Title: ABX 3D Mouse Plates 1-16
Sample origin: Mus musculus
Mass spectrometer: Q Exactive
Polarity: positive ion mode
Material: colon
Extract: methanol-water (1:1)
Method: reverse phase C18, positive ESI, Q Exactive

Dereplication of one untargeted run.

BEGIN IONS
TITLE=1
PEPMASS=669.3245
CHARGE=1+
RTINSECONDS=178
217.1185 100 C9H17N2O4+
120.0809 86 C8H10N+
70.0655 85 C4H8N+
219.1132 29 C12H15N2O2+
288.1343 27 C15H18N3O3+
191.1181 24 C11H15N2O+
306.1450 13 C15H20N3O4+
86.0966 11 C5H12N+
207.1130 8 C11H15N2O2+
435.2030 6
407.2079 6
199.1078 6 C9H15N2O3+
364.1878 5 C18H26N3O5+
425.2202 5
END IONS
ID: Ion C33H45N6O9+, likely [M+H]+ of C33H44N6O9; structure open. Class: Carboxylic acids and derivatives. Confidence 0.97.
Possible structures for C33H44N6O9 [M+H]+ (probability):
- CC(NC(=O)C(N)Cc1ccccc1)C(=O)NC(CO)C(=O)NC(Cc1ccccc1)C(=O)N1CCCC1C(=O)NC(C(=O)O)C(C)O (in silico) (0.17)
- something else (0.83)

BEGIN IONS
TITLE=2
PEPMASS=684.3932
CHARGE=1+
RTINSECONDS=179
70.0655 100 C4H8N+
86.0967 78 C5H12N+
183.1494 48 C10H19N2O+
72.0812 36 C4H10N+
211.1445 34 C11H19N2O2+
136.0759 27 C8H10NO+
101.0711 18 C4H9N2O+
110.0713 14 C5H8N3+
120.0808 14 C8H10N+
129.1025 14 C6H13N2O+
118.0863 14 C5H12NO2+
84.0446 14 C4H6NO+
684.3994 13 C31H54N7O10+ precursor
339.2031 12
END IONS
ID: Ion C31H54N7O10+, likely [M+H]+ of C31H53N7O10; structure open. Confidence 0.99.

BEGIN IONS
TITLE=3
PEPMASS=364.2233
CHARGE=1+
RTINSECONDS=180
120.0810 100 C8H10N+
86.0966 66 C5H12N+
233.1652 51 C14H21N2O+ loss of C5H9NO3
261.1598 11 C15H21N2O2+ loss of C4H9NO2
70.0656 8 C4H8N+
217.1553 7 C10H21N2O3+ loss of C9H9NO
72.0812 6 C4H10N+
121.0844 5
104.0708 5 C4H10NO2+
110.0715 4
234.1696 4
364.2184 3
84.0809 2
85.0287 2
END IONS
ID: Ion C19H30N3O4+, likely [M+H]+ of C19H29N3O4; structure open. Confidence 0.96.

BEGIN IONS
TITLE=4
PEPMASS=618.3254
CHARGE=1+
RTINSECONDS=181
159.0919 100 C10H11N2+
226.1189 100 C10H16N3O3+
72.0811 99 C4H10N+
245.0923 91 C13H13N2O3+
86.0966 79 C5H12N+
329.2185 55 C15H29N4O4+
262.1187 52 C13H16N3O3+
244.1293 48 C10H18N3O4+
169.0973 26 C8H13N2O2+
143.1180 22 C7H15N2O+
357.2155 22
187.1078 20 C8H15N2O3+
144.0809 20 C10H10N+
159.1116 13
END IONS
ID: Ion C29H44N7O8+, likely [M+H]+ of C29H43N7O8; structure open. Confidence 0.99.

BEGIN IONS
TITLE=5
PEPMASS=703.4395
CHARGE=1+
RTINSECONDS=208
227.1758 100 C12H23N2O2+
86.0966 96 C5H12N+
199.1806 60 C11H23N2O+
136.0758 54 C8H10NO+
72.0812 54 C4H10N+
326.2441 53 C17H32N3O3+
116.0707 36 C5H10NO2+
70.0655 30 C4H8N+
263.1394 23 C14H19N2O3+
279.1340 21 C14H19N2O4+
235.1443 18 C13H19N2O2+
425.3135 14 C22H41N4O4+
213.1600 13 C11H21N2O2+
489.3075 12 C26H41N4O5+
END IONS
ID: Ion C36H59N6O8+, likely [M+H]+ of C36H58N6O8; structure open. Class: Carboxylic acids and derivatives. Confidence 0.92.
Possible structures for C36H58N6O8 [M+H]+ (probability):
- CC(C)CC(N)C(=O)NC(CC(C)C)C(=O)NC(C(=O)NC(C(=O)NC(Cc1ccc(O)cc1)C(=O)N1CCCC1C(=O)O)C(C)C)C(C)C (in silico) (0.14)
- something else (0.86)

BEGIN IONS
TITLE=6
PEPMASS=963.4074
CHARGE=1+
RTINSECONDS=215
120.0809 100 C8H10N+
136.0759 95 C8H10NO+
283.1442 36 C17H19N2O2+
86.0967 19 C5H12N+
207.1134 17 C11H15N2O2+
311.1375 12 C14H15N8O+
235.1085 10 C12H15N2O3+
332.1261 10 C17H14N7O+
70.0654 10 C4H8N+
320.1226 10
238.1228 9 C16H16NO+
263.1032 8
203.0662 7 C7H11N2O5+
132.1019 7 C6H14NO2+
END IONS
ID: Ion formula C46H59N8O15+; adduct and structure open. Class: Polypeptides. Confidence 0.96.

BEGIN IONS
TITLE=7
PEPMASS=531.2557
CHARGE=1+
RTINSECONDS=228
70.0655 100 C4H8N+
125.0710 81 C6H9N2O+
284.1393 62 C16H18N3O2+
256.1456 51 C15H18N3O+
159.0918 40 C10H11N2+
248.1243 34 C9H18N3O5+
147.0765 33 C5H11N2O3+
385.1871 16 C20H25N4O4+ loss of C5H10N2O3
130.0501 14 C5H8NO3+
86.0966 14 C5H12N+
531.2552 13 C25H35N6O7+ precursor
230.1140 13 C9H16N3O4+
130.0650 13 C9H8N+
513.2456 9 C25H33N6O6+ loss of H2O
END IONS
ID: Ion C25H35N6O7+, likely [M+H]+ of C25H34N6O7; structure open. Class: Polypeptides. Confidence 0.97.
Possible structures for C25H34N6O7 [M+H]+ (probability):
- CC(O)C(NC(=O)C(Cc1c[nH]c2ccccc12)NC(=O)C1CCCN1)C(=O)NC(CCC(N)=O)C(=O)O (in silico) (0.19)
- something else (0.81)

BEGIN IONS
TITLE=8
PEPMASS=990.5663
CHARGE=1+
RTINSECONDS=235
227.1756 100 C12H23N2O2+
403.1982 67
70.0655 59 C4H8N+
199.1806 55 C11H23N2O+
284.1393 51 C16H18N3O2+
326.2438 43 C17H32N3O3+
86.0965 42 C5H12N+
256.1457 35 C15H18N3O+
72.0811 34 C4H10N+
125.0710 33 C6H9N2O+
159.0917 30 C10H11N2+
136.0758 30 C8H10NO+
289.1180 17 C15H17N2O4+
277.1546 17 C15H21N2O3+
END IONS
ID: Ion C51H76N9O11+, likely [M+H]+ of C51H75N9O11; structure open. Confidence 0.92.

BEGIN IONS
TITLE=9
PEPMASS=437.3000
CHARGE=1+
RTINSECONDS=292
204.1749 100 C14H22N+
267.2067 82 C15H27N2O2+ loss of C9H14O3
437.3008 50 C24H41N2O5+ precursor
276.1956 38 C17H26NO2+ loss of C7H15NO3
339.2282 13 C18H31N2O4+ loss of C6H10O
97.1014 9 C7H13+
321.2197 9
125.0962 8 C8H13O+
419.2919 7 C24H39N2O4+ loss of H2O
275.2103 7
84.0811 7 C5H10N+
131.0214 6
91.9150 6
164.7974 5
END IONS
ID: Ion formula C24H41N2O5+; adduct and structure open. Confidence 0.93.

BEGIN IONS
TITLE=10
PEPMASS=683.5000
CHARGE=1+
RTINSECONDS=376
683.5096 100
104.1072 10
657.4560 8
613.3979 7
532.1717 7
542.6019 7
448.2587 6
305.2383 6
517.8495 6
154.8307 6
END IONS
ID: Not annotated.

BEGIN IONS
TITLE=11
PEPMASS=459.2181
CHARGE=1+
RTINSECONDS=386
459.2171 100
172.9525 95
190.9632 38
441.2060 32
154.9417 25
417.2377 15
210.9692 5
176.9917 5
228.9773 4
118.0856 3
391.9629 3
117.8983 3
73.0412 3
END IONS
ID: Unassigned.

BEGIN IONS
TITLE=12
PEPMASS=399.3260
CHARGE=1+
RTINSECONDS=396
399.3261 100 C27H43O2+ precursor
85.0285 42 C4H5O2+
81.0702 35 C6H9+
147.1167 33 C11H15+
161.1323 31 C12H17+
135.1168 30 C10H15+
215.1803 29 C16H23+ loss of C11H20O2
109.1013 25 C8H13+
95.0856 24 C7H11+
107.0857 22 C8H11+
149.1326 20 C11H17+
133.1016 20 C10H13+
121.1014 19 C9H13+
175.1487 19 C13H19+
END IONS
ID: Ion formula C27H43O2+; adduct and structure open. Class: Steroids and steroid derivatives. Confidence 0.99.
Possible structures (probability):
- 3-hydroxy-5-cholestenoic acid, CC(CCCC(C)C1CCC2C3CC=C4CC(O)CCC4(C)C3CCC12C)C(=O)O as [M+H-H2O]+ (0.10)
- 3beta,7beta-Dihydroxy-5beta-cholestan-26-oic acid, CC(CCCC(C)C1CCC2C3C(O)CC4CC(O)CCC4(C)C3CCC12C)C(=O)O as [M+H-2H2O]+ (0.03)
- something else (0.87)
